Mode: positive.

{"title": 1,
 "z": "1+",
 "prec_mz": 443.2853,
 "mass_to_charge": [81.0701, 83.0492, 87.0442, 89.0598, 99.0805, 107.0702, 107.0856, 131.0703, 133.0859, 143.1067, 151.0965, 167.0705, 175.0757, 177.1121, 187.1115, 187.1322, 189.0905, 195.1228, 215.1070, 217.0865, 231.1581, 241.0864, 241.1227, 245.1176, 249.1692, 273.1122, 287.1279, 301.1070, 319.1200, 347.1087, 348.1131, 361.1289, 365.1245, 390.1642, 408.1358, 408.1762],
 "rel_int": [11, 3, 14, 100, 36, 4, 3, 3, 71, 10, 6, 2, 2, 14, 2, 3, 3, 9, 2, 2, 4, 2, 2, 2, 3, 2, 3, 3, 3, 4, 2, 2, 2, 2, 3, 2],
 "label": ["C6H9+", "", "C4H7O2+", "C4H9O2+", "C6H11O+", "", "", "", "C6H13O3+", "C8H15O2+", "C6H15O4+", "", "", "C8H17O4+", "", "", "", "C8H19O5+", "", "", "", "", "", "", "", "", "", "", "", "", "", "", "", "", "", ""]}
Call: C20H43O10+; most likely C20H42O10 as [M+H]+. No structure assigned. Class: Organooxygen compounds. Estimated probability 0.96. Observed at 4.9 min.
Structure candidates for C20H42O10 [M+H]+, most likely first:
- CCC(CO)(COCCOCCOCCO)COCCOCCOCCOCCO (in silico), p=0.08
- CCC(COCCOCCO)(COCCOCCO)COCCOCCOCCO, p=0.07
- CCC(O)COCCOCCOCCOCCOCCOCCOCCOCCO, p=0.04
- OCCOCCOCCOCCOCCCCC(O)COCCOCCOCCO (in silico), p=0.03
- other, p=0.78

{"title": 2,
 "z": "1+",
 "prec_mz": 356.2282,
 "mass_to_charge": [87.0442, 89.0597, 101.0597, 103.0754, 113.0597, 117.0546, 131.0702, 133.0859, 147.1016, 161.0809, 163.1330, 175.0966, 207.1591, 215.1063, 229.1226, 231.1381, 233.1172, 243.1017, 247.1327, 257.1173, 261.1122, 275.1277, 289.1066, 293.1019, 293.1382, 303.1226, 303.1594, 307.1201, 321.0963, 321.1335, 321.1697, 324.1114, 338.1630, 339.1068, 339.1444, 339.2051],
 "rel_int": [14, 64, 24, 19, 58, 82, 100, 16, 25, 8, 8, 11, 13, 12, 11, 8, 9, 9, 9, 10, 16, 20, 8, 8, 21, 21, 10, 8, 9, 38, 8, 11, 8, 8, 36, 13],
 "label": ["C4H7O2+", "C4H9O2+", "C5H9O2+", "C5H11O2+", "C6H9O2+", "C5H9O3+", "C6H11O3+", "C6H13O3+", "C7H15O3+", "C7H13O4+", "C8H19O3+", "C8H15O4+", "C10H23O4+", "", "", "", "", "", "", "", "", "", "", "", "", "", "", "", "", "", "", "", "", "", "", ""]}
Call: C15H34NO8+; most likely C15H30O8 as [M+NH4]+. No structure assigned. Estimated probability 0.94. Observed at 4.9 min.

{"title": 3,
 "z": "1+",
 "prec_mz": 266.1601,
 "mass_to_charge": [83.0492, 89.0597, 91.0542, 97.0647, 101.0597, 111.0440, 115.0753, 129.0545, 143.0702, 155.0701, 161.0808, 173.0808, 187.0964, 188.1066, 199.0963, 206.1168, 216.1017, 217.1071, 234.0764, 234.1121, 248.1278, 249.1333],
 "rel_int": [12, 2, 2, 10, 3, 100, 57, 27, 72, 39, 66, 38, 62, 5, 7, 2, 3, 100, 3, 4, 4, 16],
 "label": ["C5H7O+", "", "", "C6H9O+", "", "C6H7O2+", "C6H11O2+", "C6H9O3+", "C7H11O3+", "C8H11O3+", "C7H13O4+", "C8H13O4+ (C3H11NO2 lost)", "C9H15O4+ (C2H9NO2 lost)", "", "C10H15O4+ (CH9NO2 lost)", "", "", "C10H17O5+ (CH7NO lost)", "", "", "", "C11H21O6+ (NH3 lost)"]}
Call: C11H24NO6+; most likely C11H20O6 as [M+NH4]+. No structure assigned. Estimated probability 1.00. Observed at 4.8 min.
Structure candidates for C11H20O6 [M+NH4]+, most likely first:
- 6-O-[2-(2-hydroxyethoxy)ethyl] 1-O-methyl hexanedioate, COC(=O)CCCCC(=O)OCCOCCO (in silico), p=0.15
- O=C(O)CCCCCC(=O)OCCOCCO (in silico), p=0.03
- other, p=0.82

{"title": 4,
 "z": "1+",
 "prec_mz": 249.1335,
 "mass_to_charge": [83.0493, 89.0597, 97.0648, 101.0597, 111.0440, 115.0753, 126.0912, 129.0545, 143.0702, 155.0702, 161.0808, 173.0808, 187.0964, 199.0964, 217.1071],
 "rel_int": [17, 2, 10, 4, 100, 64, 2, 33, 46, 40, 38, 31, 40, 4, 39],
 "label": ["C5H7O+", "", "C6H9O+", "", "C6H7O2+", "C6H11O2+", "", "C6H9O3+", "C7H11O3+", "C8H11O3+ (C3H10O3 lost)", "C7H13O4+ (C4H8O2 lost)", "C8H13O4+ (C3H8O2 lost)", "C9H15O4+ (C2H6O2 lost)", "C10H15O4+ (CH6O2 lost)", "C10H17O5+ (CH4O lost)"]}
Call: C11H21O6+; most likely C11H20O6 as [M+H]+. No structure assigned. Estimated probability 0.99. Observed at 4.8 min.
Structure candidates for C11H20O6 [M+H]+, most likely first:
- 6-O-[2-(2-hydroxyethoxy)ethyl] 1-O-methyl hexanedioate, COC(=O)CCCCC(=O)OCCOCCO (in silico), p=0.13
- O=C(O)CCCCCC(=O)OCCOCCO (in silico), p=0.04
- other, p=0.83

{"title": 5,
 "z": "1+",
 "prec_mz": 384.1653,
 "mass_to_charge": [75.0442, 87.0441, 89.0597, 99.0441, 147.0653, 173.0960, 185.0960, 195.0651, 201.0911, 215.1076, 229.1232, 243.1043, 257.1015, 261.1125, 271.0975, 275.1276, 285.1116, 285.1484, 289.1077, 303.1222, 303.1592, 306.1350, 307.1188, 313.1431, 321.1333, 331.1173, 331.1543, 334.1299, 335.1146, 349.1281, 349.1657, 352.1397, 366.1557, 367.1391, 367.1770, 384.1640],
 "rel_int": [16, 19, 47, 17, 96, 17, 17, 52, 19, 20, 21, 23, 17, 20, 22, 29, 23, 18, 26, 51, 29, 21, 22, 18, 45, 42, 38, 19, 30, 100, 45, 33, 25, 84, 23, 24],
 "label": ["C3H7O2+", "C4H7O2+", "C4H9O2+", "C5H7O2+", "C6H11O4+", "C12H13O+", "C13H13O+", "C10H11O4+", "C13H13O2+", "C14H15O2+", "C15H17O2+", "", "C12H17O6+", "C15H17O4+", "", "C16H19O4+", "C17H17O4+ (CH9NO4 lost)", "", "C16H17O5+ (C2H9NO3 lost)", "C17H19O5+ (CH7NO3 lost)", "", "", "", "", "C17H21O6+ (CH5NO2 lost)", "C18H19O6+ (2 H2O + NH3 lost)", "", "", "", "C18H21O7+ (H2O + NH3 lost)", "", "C17H22NO7+ (CH4O lost)", "C18H24NO7+ (H2O lost)", "C18H23O8+ (NH3 lost)", "", "C18H26NO8+ (precursor)"]}
Call: The ion is C18H26NO8+. Estimated probability 1.00. Observed at 4.9 min.

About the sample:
Source given for the study: environmental samples
MS platform: Q Exactive
Preparation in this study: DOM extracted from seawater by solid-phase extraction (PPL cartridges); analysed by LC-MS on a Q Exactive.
Extract: solid-phase extraction (PPL)
Method: Q Exactive LC-MS
Setting: coral reef
Material: coral reef seawater dissolved organic matter
Data set: DOM - Curacao Coral Reef
Keywords: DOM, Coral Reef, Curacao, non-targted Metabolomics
